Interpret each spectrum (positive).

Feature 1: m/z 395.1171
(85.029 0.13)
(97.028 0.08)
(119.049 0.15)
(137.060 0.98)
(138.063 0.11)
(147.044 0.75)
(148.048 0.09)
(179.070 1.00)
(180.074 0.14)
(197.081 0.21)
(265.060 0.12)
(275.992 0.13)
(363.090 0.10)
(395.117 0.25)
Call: Not annotated. Retention 20 s.

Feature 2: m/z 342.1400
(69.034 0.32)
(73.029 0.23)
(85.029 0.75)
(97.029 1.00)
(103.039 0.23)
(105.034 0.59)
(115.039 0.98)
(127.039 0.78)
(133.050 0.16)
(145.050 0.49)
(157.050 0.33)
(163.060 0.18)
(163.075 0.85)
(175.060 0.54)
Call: Likely formula C12H20O10 ([M+NH4]+, ion C12H24NO10+). Retention 21 s.
Annotated peaks: 69.034 C4H5O+ | 73.029 C3H5O2+ | 85.029 C4H5O2+ | 97.029 C5H5O2+ | 103.039 C4H7O3+ | 105.034 C7H5O+ | 115.039 C5H7O3+ | 127.039 C6H7O3+ | 133.050 C5H9O4+ | 145.050 C6H9O4+ | 157.050 C7H9O4+ | 163.060 C6H11O5+ | 163.075 C10H11O2+ | 175.060 C7H11O5+

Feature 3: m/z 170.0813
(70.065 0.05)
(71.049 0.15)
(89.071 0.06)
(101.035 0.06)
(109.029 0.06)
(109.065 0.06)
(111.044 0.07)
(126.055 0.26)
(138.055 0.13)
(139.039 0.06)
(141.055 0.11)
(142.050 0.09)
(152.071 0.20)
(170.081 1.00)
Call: The ion is C8H12NO3+. Retention 21 s.
Annotated peaks: 70.065 C4H8N+ | 71.049 C4H7O+ (loss of C4H5NO2) | 109.029 C6H5O2+ (loss of C2H7NO) | 109.065 C7H9O+ (loss of CH3NO2) | 111.044 C6H7O2+ (loss of C2H5NO) | 126.055 C6H8NO2+ (loss of C2H4O) | 138.055 C7H8NO2+ (loss of CH4O) | 139.039 C7H7O3+ (loss of CH5N) | 141.055 C7H9O3+ (loss of CH3N) | 142.050 C6H8NO3+ (loss of C2H4) | 152.071 C8H10NO2+ (loss of H2O) | 170.081 C8H12NO3+ precursor
Candidates for C8H12NO3 [M+H]+, with the chance of each: 1-(2-hydroxyethyl)-2-methylpyridin-1-ium-3,4-diol, Cc1c(O)c(O)cc[n+]1CCO (0.10) | none of these (0.90)

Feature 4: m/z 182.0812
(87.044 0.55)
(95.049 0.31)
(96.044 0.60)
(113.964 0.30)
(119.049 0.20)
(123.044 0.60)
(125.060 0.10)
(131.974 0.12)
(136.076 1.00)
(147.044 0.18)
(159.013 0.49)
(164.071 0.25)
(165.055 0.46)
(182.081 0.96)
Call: The ion is C9H12NO3+. Retention 21 s.
Annotated peaks: 87.044 C4H7O2+ (loss of C5H5NO) | 95.049 C6H7O+ (loss of C3H5NO2) | 96.044 C5H6NO+ (loss of C4H6O2) | 119.049 C8H7O+ (loss of CH5NO2) | 123.044 C7H7O2+ (loss of C2H5NO) | 125.060 C7H9O2+ (loss of C2H3NO) | 136.076 C8H10NO+ (loss of CH2O2) | 147.044 C9H7O2+ (loss of H2O + NH3) | 164.071 C9H10NO2+ (loss of H2O) | 165.055 C9H9O3+ (loss of NH3) | 182.081 C9H12NO3+ precursor

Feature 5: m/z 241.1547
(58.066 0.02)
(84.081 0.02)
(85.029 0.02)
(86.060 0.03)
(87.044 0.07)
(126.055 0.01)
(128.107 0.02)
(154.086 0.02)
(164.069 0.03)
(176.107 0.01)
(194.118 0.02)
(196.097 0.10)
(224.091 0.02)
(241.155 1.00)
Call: Likely formula C12H20N2O3 ([M+H]+, ion C12H21N2O3+). Retention 22 s.
Annotated peaks: 58.066 C3H8N+ | 84.081 C5H10N+ | 85.029 C4H5O2+ | 86.060 C4H8NO+ | 87.044 C4H7O2+ | 126.055 C6H8NO2+ | 128.107 C7H14NO+ | 154.086 C8H12NO2+ (loss of C4H9NO) | 176.107 C11H14NO+ (loss of CH7NO2) | 194.118 C11H16NO2+ (loss of CH5NO) | 196.097 C10H14NO3+ (loss of C2H7N) | 241.155 C12H21N2O3+ precursor

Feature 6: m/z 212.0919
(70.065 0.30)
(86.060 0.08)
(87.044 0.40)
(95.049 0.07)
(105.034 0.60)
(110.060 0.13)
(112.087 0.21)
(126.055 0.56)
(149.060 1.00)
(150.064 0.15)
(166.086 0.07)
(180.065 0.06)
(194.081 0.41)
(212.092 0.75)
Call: The ion is C10H14NO4+. Retention 22 s.
Annotated peaks: 70.065 C4H8N+ | 86.060 C4H8NO+ | 87.044 C4H7O2+ | 95.049 C6H7O+ | 105.034 C7H5O+ | 110.060 C6H8NO+ | 126.055 C6H8NO2+ (loss of C4H6O2) | 149.060 C9H9O2+ (loss of CH5NO2) | 166.086 C9H12NO2+ (loss of CH2O2) | 180.065 C9H10NO3+ (loss of CH4O) | 194.081 C10H12NO3+ (loss of H2O) | 212.092 C10H14NO4+ precursor

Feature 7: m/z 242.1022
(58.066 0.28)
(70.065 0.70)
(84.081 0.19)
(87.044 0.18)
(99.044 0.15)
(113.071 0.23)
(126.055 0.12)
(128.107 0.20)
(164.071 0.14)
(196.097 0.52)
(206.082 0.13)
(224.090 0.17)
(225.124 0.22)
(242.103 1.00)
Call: Likely formula C11H15NO5 ([M+H]+, ion C11H16NO5+). Retention 22 s.
Annotated peaks: 58.066 C3H8N+ | 70.065 C4H8N+ | 84.081 C5H10N+ | 87.044 C4H7O2+ | 99.044 C5H7O2+ | 126.055 C6H8NO2+ | 128.107 C7H14NO+ | 164.071 C9H10NO2+ (loss of C2H6O3) | 196.097 C10H14NO3+ (loss of CH2O2) | 206.082 C11H12NO3+ (loss of 2 H2O) | 242.103 C11H16NO5+ precursor

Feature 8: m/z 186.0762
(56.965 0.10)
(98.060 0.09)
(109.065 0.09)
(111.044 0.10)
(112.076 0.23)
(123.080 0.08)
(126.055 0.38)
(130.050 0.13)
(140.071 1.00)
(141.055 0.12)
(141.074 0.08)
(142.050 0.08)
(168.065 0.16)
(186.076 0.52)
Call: The ion is C8H12NO4+. Retention 24 s.
Annotated peaks: 98.060 C5H8NO+ (loss of C3H4O3) | 109.065 C7H9O+ (loss of CH3NO3) | 111.044 C6H7O2+ (loss of C2H5NO2) | 112.076 C6H10NO+ (loss of C2H2O3) | 126.055 C6H8NO2+ (loss of C2H4O2) | 130.050 C5H8NO3+ (loss of C3H4O) | 140.071 C7H10NO2+ (loss of CH2O2) | 141.055 C7H9O3+ (loss of CH3NO) | 142.050 C6H8NO3+ (loss of C2H4O) | 168.065 C8H10NO3+ (loss of H2O) | 186.076 C8H12NO4+ precursor

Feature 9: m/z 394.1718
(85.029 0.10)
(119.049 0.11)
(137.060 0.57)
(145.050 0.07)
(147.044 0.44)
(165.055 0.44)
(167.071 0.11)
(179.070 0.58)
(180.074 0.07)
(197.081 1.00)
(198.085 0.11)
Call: Likely formula C16H24O10 ([M+NH4]+, ion C16H28NO10+). Retention 24 s.
Annotated peaks: 85.029 C4H5O2+ | 119.049 C8H7O+ | 137.060 C8H9O2+ | 145.050 C6H9O4+ | 147.044 C9H7O2+ | 165.055 C9H9O3+ | 167.071 C9H11O3+ | 179.070 C10H11O3+ | 197.081 C10H13O4+
Candidates for C16H24O10 [M+NH4]+, with the chance of each: Guaiacylglycerol 2-glucoside, COc1cc(C(O)C(CO)OC2OC(CO)C(O)C(O)C2O)ccc1O (0.06) | COc1cc(C(O)C(O)CO)ccc1OC1OC(CO)C(O)C(O)C1O (0.06) | none of these (0.88)

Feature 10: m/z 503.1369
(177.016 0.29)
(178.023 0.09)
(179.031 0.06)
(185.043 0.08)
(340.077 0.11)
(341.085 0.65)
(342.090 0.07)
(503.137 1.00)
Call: Likely formula C19H28O14 ([M+Na]+, ion C19H28NaO14+). Class: Organooxygen compounds. Retention 24 s.
Annotated peaks: 177.016 C7H6NaO4+ | 178.023 C7H7NaO4+• | 179.031 C7H8NaO4+ | 185.043 C6H10NaO5+ | 340.077 C13H17NaO9+• | 341.085 C13H18NaO9+ | 503.137 C19H28NaO14+ precursor
Candidates for C19H28O14 [M+Na]+, with the chance of each: COc1cc(O)cc(OC2OC(CO)C(O)C(O)C2O)c1OC1OC(CO)C(O)C(O)C1O (in silico) (0.11) | COc1c(OC2OC(CO)C(O)C(O)C2O)ccc(OC2OC(CO)C(O)C(O)C2O)c1O (in silico) (0.04) | COc1cc(OC2OC(CO)C(O)C(O)C2O)cc(O)c1OC1OC(CO)C(O)C(O)C1O (in silico) (0.04) | none of these (0.81)

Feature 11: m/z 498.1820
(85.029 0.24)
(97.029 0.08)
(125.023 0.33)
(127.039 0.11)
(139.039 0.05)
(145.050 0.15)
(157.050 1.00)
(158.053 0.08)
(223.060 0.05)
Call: Level 3: related to the [M+NH4]+ ion of Orcinol gentiobioside, Cc1cc(O)cc(OC2OC(COC3OC(CO)C(O)C(O)C3O)C(O)C(O)C2O)c1, with +O2 (+31.9898 Da). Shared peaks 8, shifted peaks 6. That gives C19H28O14 ([M+NH4]+). Most simply two more oxygens, position undetermined. The scaffold is a hypothesis. Retention 25 s.
Annotated peaks: 85.029 C4H5O2+ | 97.029 C5H5O2+ | 127.039 C6H7O3+ | 139.039 C7H7O3+ | 145.050 C6H9O4+ | 157.050 C7H9O4+ | 223.060 C11H11O5+

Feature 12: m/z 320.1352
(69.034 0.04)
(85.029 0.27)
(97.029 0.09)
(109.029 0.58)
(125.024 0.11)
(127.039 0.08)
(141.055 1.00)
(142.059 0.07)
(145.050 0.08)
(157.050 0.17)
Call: Likely formula C13H18O8 ([M+NH4]+, ion C13H22NO8+). Class: Organooxygen compounds. Retention 25 s.
Annotated peaks: 69.034 C4H5O+ | 85.029 C4H5O2+ | 97.029 C5H5O2+ | 109.029 C6H5O2+ | 125.024 C6H5O3+ | 127.039 C6H7O3+ | 141.055 C7H9O3+ | 145.050 C6H9O4+ | 157.050 C7H9O4+
Candidates for C13H18O8 [M+NH4]+, with the chance of each: Methoxybenzenediol + O-Hex, COc1cc(O)ccc1OC1OC(CO)C(O)C(O)C1O (0.26) | COc1cc(O)cc(OC2OC(CO)C(O)C(O)C2O)c1 (0.13) | Tachioside, COc1cc(OC2OC(CO)C(O)C(O)C2O)ccc1O (0.12) | COc1ccc(O)c(OC2OC(CO)C(O)C(O)C2O)c1 (0.07) | COc1c(O)cccc1OC1OC(CO)C(O)C(O)C1O (0.06) | none of these (0.36)

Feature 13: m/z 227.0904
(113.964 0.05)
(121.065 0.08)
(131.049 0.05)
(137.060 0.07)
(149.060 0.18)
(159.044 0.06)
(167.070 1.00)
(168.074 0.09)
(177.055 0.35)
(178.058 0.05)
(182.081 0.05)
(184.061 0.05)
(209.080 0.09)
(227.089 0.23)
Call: Likely formula C11H14O5 ([M+H]+, ion C11H15O5+). Retention 26 s.
Annotated peaks: 121.065 C8H9O+ | 131.049 C9H7O+ (loss of C2H8O4) | 137.060 C8H9O2+ (loss of C3H6O3) | 149.060 C9H9O2+ (loss of C2H6O3) | 159.044 C10H7O2+ (loss of CH8O3) | 167.070 C9H11O3+ (loss of C2H4O2) | 177.055 C10H9O3+ (loss of CH6O2) | 209.080 C11H13O4+ (loss of H2O) | 227.089 C11H15O5+ precursor

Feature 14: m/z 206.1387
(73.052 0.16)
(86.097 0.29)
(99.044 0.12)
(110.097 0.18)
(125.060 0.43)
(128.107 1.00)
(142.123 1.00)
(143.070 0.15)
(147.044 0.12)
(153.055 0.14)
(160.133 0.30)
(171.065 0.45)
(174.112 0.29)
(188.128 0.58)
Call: Likely formula C9H19NO4 ([M+H]+, ion C9H20NO4+). Class: Carboxylic acids and derivatives. Retention 26 s.
Annotated peaks: 86.097 C5H12N+ | 99.044 C5H7O2+ | 110.097 C7H12N+ (loss of C2H8O4) | 125.060 C7H9O2+ (loss of C2H11NO2) | 128.107 C7H14NO+ (loss of C2H6O3) | 142.123 C8H16NO+ (loss of CH2O2 + H2O) | 143.070 C7H11O3+ (loss of C2H9NO) | 160.133 C8H18NO2+ (loss of CH2O2) | 174.112 C8H16NO3+ (loss of CH4O) | 188.128 C9H18NO3+ (loss of H2O)
Candidates for C9H19NO4 [M+H]+, with the chance of each: CC(C)CC(NC(C)C(O)O)C(=O)O (0.23) | CCC(C)C(NC(C)C(O)O)C(=O)O (0.09) | none of these (0.68)

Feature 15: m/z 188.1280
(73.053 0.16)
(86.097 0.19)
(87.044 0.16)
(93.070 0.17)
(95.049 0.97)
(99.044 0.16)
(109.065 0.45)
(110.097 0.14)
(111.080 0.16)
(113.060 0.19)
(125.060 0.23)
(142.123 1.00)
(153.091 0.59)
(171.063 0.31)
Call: The ion is C9H18NO3+. Class: Carboxylic acids and derivatives. Retention 27 s.
Annotated peaks: 86.097 C5H12N+ | 87.044 C4H7O2+ | 93.070 C7H9+ (loss of C2H9NO3) | 95.049 C6H7O+ (loss of C3H11NO2) | 99.044 C5H7O2+ (loss of C4H11NO) | 109.065 C7H9O+ (loss of C2H9NO2) | 110.097 C7H12N+ (loss of C2H6O3) | 111.080 C7H11O+ (loss of C2H7NO2) | 113.060 C6H9O2+ (loss of C3H9NO) | 125.060 C7H9O2+ (loss of C2H9NO) | 142.123 C8H16NO+ (loss of CH2O2) | 153.091 C9H13O2+ (loss of H2O + NH3)

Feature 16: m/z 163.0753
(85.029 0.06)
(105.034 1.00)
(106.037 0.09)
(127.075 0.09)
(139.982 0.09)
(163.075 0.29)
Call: The ion is C10H11O2+. Retention 27 s.
Annotated peaks: 85.029 C4H5O2+ (loss of C6H6) | 105.034 C7H5O+ (loss of C3H6O) | 163.075 C10H11O2+ precursor
Candidates, with the chance of each: Benzoylacetone, CC(=O)CC(=O)c1ccccc1 as [M+H]+ (0.30) | 2-hydroxypropyl benzoate, CC(O)COC(=O)c1ccccc1 as [M+H-H2O]+ (0.04) | none of these (0.66)

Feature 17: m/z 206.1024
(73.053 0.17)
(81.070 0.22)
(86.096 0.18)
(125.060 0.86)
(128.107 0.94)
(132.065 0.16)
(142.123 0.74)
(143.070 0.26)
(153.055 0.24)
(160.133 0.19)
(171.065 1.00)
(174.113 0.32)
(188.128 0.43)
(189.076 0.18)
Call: The ion is C8H16NO5+. Retention 28 s.
Annotated peaks: 81.070 C6H9+ | 125.060 C7H9O2+ (loss of CH7NO3) | 143.070 C7H11O3+ (loss of CH5NO2) | 153.055 C8H9O3+ (loss of 2 H2O + NH3) | 171.065 C8H11O4+ (loss of H2O + NH3) | 189.076 C8H13O5+ (loss of NH3)

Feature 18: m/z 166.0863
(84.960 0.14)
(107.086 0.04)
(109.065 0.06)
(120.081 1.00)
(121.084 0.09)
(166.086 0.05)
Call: The ion is C9H12NO2+. Retention 30 s.
Annotated peaks: 107.086 C8H11+ (loss of CHNO2) | 109.065 C7H9O+ (loss of C2H3NO) | 120.081 C8H10N+ (loss of CH2O2) | 166.086 C9H12NO2+ precursor

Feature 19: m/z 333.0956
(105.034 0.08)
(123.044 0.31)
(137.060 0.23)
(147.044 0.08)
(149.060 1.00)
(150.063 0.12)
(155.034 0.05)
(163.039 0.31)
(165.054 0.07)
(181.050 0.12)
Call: No confident match or formula. Retention 30 s.

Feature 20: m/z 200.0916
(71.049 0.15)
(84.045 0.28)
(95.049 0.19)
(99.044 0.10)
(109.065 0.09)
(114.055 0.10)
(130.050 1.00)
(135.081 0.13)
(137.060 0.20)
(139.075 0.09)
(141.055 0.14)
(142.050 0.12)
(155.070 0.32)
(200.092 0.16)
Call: The ion is C9H14NO4+. Retention 33 s.
Annotated peaks: 71.049 C4H7O+ | 84.045 C4H6NO+ | 95.049 C6H7O+ | 99.044 C5H7O2+ | 109.065 C7H9O+ (loss of C2H5NO3) | 114.055 C5H8NO2+ (loss of C4H6O2) | 130.050 C5H8NO3+ (loss of C4H6O) | 137.060 C8H9O2+ (loss of CH5NO2) | 139.075 C8H11O2+ (loss of CH3NO2) | 141.055 C7H9O3+ (loss of C2H5NO) | 142.050 C6H8NO3+ (loss of C3H6O) | 155.070 C8H11O3+ (loss of CH3NO) | 200.092 C9H14NO4+ precursor

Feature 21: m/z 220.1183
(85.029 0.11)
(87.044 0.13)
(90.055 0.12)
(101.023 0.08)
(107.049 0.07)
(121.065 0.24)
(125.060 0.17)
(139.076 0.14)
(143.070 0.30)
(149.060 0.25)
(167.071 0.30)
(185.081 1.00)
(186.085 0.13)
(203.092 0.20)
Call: Likely formula C9H14O5 ([M+NH4]+, ion C9H18NO5+). Retention 35 s.
Annotated peaks: 85.029 C4H5O2+ | 87.044 C4H7O2+ | 101.023 C4H5O3+ | 107.049 C7H7O+ | 121.065 C8H9O+ (loss of CH9NO4) | 125.060 C7H9O2+ (loss of C2H9NO3) | 139.076 C8H11O2+ (loss of CH7NO3) | 143.070 C7H11O3+ (loss of C2H7NO2) | 149.060 C9H9O2+ (loss of H9NO3) | 167.071 C9H11O3+ (loss of 2 H2O + NH3) | 185.081 C9H13O4+ (loss of H2O + NH3) | 203.092 C9H15O5+ (loss of NH3)
Candidates for C9H14O5 [M+NH4]+, with the chance of each: 3-hydroxy-4-(6-oxooxan-2-yl)butanoic acid, O=C(O)CC(O)CC1CCCC(=O)O1 (0.04) | 4-oxononanedioic acid, O=C(O)CCCCC(=O)CCC(=O)O (0.04) | O=C(O)CCC1CCC(CC(=O)O)O1 (in silico) (0.03) | none of these (0.89)

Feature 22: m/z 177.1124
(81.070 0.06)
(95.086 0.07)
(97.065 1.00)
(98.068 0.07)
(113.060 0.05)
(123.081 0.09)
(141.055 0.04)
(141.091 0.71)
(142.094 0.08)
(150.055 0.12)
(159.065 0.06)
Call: Likely formula C8H16O4 ([M+H]+, ion C8H17O4+). Retention 35 s.
Annotated peaks: 81.070 C6H9+ (loss of C2H8O4) | 95.086 C7H11+ (loss of CH6O4) | 97.065 C6H9O+ (loss of C2H8O3) | 113.060 C6H9O2+ (loss of C2H8O2) | 141.091 C8H13O2+ (loss of 2 H2O)
Candidates for C8H16O4 [M+H]+, with the chance of each: CC(O)C1(O)CCC(O)OC1C (in silico) (0.18) | 2,3-Dihydropyrenophorolic acid, CC(O)CCC(O)CCC(=O)O (0.04) | none of these (0.78)

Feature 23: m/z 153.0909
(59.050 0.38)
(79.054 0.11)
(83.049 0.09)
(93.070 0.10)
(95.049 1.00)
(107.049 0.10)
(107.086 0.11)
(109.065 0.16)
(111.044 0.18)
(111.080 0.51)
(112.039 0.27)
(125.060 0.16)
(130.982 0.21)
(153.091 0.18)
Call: The ion is C9H13O2+. Retention 36 s.
Annotated peaks: 59.050 C3H7O+ (loss of C6H6O) | 79.054 C6H7+ (loss of C3H6O2) | 83.049 C5H7O+ (loss of C4H6O) | 93.070 C7H9+ (loss of C2H4O2) | 95.049 C6H7O+ (loss of C3H6O) | 107.049 C7H7O+ (loss of C2H6O) | 107.086 C8H11+ (loss of CH2O2) | 109.065 C7H9O+ (loss of C2H4O) | 111.044 C6H7O2+ (loss of C3H6) | 111.080 C7H11O+ (loss of C2H2O) | 125.060 C7H9O2+ (loss of C2H4) | 153.091 C9H13O2+ precursor

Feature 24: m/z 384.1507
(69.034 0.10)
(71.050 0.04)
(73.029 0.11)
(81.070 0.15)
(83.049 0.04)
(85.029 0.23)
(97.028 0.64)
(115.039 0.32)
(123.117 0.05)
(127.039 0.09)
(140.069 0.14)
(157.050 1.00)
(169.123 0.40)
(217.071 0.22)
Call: Likely formula C14H22O11 ([M+NH4]+, ion C14H26NO11+). Class: Organooxygen compounds. Retention 38 s.
Annotated peaks: 69.034 C4H5O+ | 71.050 C4H7O+ | 73.029 C3H5O2+ | 81.070 C6H9+ | 83.049 C5H7O+ | 85.029 C4H5O2+ | 97.028 C5H5O2+ | 115.039 C5H7O3+ | 123.117 C9H15+ | 127.039 C6H7O3+ | 157.050 C7H9O4+ | 169.123 C10H17O2+ | 217.071 C9H13O6+

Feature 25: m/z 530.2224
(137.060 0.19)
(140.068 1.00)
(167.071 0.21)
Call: Unknown. Retention 39 s.

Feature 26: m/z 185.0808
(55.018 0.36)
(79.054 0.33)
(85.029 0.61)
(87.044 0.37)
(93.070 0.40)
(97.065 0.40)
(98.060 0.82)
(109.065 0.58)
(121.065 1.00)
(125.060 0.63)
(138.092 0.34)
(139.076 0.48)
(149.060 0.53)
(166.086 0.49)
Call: The ion is C9H13O4+. Retention 39 s.
Annotated peaks: 55.018 C3H3O+ | 79.054 C6H7+ | 85.029 C4H5O2+ | 87.044 C4H7O2+ (loss of C5H6O2) | 93.070 C7H9+ (loss of C2H4O4) | 97.065 C6H9O+ (loss of C3H4O3) | 109.065 C7H9O+ (loss of C2H4O3) | 121.065 C8H9O+ (loss of CH2O2 + H2O) | 125.060 C7H9O2+ (loss of C2H4O2) | 139.076 C8H11O2+ (loss of CH2O2) | 149.060 C9H9O2+ (loss of 2 H2O)

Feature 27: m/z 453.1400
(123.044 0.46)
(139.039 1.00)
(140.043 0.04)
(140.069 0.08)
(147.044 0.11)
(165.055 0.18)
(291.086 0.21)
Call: Likely formula C21H24O11 ([M+H]+, ion C21H25O11+). Class: Flavonoids. Retention 43 s.
Annotated peaks: 123.044 C7H7O2+ | 139.039 C7H7O3+ | 147.044 C9H7O2+ | 165.055 C9H9O3+ | 291.086 C15H15O6+
Candidates for C21H24O11 [M+H]+, with the chance of each: Catechin 7-O-glucopyranoside, OCC1OC(Oc2cc(O)c3c(c2)OC(c2ccc(O)c(O)c2)C(O)C3)C(O)C(O)C1O (0.50) | Catechin-5-O-glucoside, OCC1OC(Oc2cc(O)cc3c2CC(O)C(c2ccc(O)c(O)c2)O3)C(O)C(O)C1O (0.17) | Catechin 4'-O-glucopyranoside, OCC1OC(Oc2ccc(C3Oc4cc(O)cc(O)c4CC3O)cc2O)C(O)C(O)C1O (0.07) | Catechin 3'-glucoside, OCC1OC(Oc2cc(C3Oc4cc(O)cc(O)c4CC3O)ccc2O)C(O)C(O)C1O (0.05) | none of these (0.21)

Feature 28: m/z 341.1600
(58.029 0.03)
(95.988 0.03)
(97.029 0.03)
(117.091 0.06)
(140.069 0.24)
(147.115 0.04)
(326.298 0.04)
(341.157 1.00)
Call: Unassigned. Retention 43 s.

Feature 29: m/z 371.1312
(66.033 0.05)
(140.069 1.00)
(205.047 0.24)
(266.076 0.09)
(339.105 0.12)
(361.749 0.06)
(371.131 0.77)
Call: Not annotated. Retention 46 s.

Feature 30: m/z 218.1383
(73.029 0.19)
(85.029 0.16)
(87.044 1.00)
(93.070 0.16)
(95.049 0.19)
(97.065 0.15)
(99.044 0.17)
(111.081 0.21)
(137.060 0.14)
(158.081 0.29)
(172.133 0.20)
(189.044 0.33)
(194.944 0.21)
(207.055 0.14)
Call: The ion is C10H20NO4+. Retention 46 s.
Annotated peaks: 73.029 C3H5O2+ | 85.029 C4H5O2+ | 87.044 C4H7O2+ | 93.070 C7H9+ | 95.049 C6H7O+ | 97.065 C6H9O+ | 99.044 C5H7O2+ | 111.081 C7H11O+ | 137.060 C8H9O2+ (loss of C2H11NO2) | 158.081 C7H12NO3+ (loss of C3H8O) | 172.133 C9H18NO2+ (loss of CH2O2)

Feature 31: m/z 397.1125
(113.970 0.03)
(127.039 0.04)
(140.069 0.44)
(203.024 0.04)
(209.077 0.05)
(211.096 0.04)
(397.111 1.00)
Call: Not annotated. Retention 48 s.

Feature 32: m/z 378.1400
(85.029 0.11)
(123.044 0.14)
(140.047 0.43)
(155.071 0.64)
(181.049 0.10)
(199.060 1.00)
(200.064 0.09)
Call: [M+NH4]+ of C15H20O10: Glucosyringic acid, COc1cc(C(=O)O)cc(OC)c1OC1OC(CO)C(O)C(O)C1O, or an isomer much like it. Class: Tannins. Retention 49 s.
Annotated peaks: 85.029 C4H5O2+ | 123.044 C7H7O2+ | 140.047 C7H8O3+• | 155.071 C8H11O3+ | 181.049 C9H9O4+ | 199.060 C9H11O5+
Candidates for C15H20O10 [M+NH4]+, with the chance of each: Glucosyringic acid, COc1cc(C(=O)O)cc(OC)c1OC1OC(CO)C(O)C(O)C1O (0.40) | Benzoic acid + 1O, 2MeO, O-Hex, COc1cc(C(=O)OC2OC(CO)C(O)C(O)C2O)cc(OC)c1O (0.12) | none of these (0.48)

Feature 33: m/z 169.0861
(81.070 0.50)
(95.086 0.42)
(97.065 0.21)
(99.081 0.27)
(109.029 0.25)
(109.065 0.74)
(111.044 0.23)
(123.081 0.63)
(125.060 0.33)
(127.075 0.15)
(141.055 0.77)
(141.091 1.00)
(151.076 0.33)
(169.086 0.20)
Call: The ion is C9H13O3+. Retention 49 s.
Annotated peaks: 81.070 C6H9+ (loss of C3H4O3) | 95.086 C7H11+ (loss of C2H2O3) | 97.065 C6H9O+ (loss of C3H4O2) | 99.081 C6H11O+ (loss of C3H2O2) | 109.029 C6H5O2+ (loss of C3H8O) | 109.065 C7H9O+ (loss of C2H4O2) | 111.044 C6H7O2+ (loss of C3H6O) | 125.060 C7H9O2+ (loss of C2H4O) | 127.075 C7H11O2+ (loss of C2H2O) | 141.055 C7H9O3+ (loss of C2H4) | 141.091 C8H13O2+ (loss of CO) | 151.076 C9H11O2+ (loss of H2O) | 169.086 C9H13O3+ precursor

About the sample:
Sample origin: Homo sapiens
Mass spectrometer: Q Exactive
Time: day 0
Method: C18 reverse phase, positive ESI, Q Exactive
Material: arm skin swab
Extract: ethanol-water (9:1)
Keywords: SEED, untargeted metabolomics, fecal
Repository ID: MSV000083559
